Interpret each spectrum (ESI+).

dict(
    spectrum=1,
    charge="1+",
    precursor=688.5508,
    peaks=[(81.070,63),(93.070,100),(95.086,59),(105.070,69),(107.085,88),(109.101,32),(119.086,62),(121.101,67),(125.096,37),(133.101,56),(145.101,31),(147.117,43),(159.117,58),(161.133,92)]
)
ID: Level 4: C42H70O6 | [M+NH4]+. RT = 12.0 min

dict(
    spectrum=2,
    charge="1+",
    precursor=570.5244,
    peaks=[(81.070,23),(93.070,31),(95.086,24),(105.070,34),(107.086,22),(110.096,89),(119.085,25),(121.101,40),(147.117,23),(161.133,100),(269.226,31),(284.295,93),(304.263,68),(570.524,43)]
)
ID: Ion formula probably C38H68NO2+. Estimated probability 0.82. RT = 12.9 min

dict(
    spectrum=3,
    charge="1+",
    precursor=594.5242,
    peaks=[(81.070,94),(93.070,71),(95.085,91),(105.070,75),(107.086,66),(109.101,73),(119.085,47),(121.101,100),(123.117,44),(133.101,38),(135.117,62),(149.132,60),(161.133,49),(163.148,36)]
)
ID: Ion formula probably C40H68NO2+. Estimated probability 0.82. RT = 13.1 min

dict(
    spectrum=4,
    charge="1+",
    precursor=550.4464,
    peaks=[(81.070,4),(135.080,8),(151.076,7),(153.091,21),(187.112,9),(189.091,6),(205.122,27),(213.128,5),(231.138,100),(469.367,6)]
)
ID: Ion C33H60NO5+, likely [M+NH4]+ of C33H56O5; structure open. Estimated probability 0.98. RT = 12.9 min

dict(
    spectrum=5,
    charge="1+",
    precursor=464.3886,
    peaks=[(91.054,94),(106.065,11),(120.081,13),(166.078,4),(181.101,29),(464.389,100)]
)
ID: Ion formula C32H50NO+; adduct and structure open. Estimated probability 1.00. RT = 12.3 min

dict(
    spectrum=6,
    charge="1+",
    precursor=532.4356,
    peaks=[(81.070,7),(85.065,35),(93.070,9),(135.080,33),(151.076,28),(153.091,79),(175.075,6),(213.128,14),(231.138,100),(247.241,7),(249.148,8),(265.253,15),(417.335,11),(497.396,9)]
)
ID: Ion formula C33H58NO4+; adduct and structure open. Estimated probability 0.96. RT = 12.9 min

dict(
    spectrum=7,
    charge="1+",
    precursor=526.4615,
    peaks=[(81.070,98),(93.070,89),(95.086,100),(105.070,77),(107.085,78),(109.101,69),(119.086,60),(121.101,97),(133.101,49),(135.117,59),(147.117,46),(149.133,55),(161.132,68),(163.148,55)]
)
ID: Best formula C35H59NO2 as [M+H]+; not identified further. RT = 12.5 min

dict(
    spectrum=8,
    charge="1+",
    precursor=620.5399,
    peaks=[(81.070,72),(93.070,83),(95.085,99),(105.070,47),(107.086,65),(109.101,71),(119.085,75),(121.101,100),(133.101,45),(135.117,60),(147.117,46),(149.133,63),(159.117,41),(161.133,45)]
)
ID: Ion formula probably C42H70NO2+. Estimated probability 0.63. RT = 12.5 min

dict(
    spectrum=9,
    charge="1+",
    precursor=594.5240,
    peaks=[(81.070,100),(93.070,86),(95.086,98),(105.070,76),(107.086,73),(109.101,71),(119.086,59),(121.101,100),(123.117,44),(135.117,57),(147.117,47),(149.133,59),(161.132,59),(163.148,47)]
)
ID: Ion formula probably C40H68NO2+. Estimated probability 0.82. RT = 12.2 min

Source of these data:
Source given for the study: environmental samples
Mass spectrometer: Q Exactive
Material: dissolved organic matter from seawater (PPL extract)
Extract: solid phase extraction (PPL), methanol
Method: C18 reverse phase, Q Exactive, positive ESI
Study: Lab ETNP 2017 and 2018
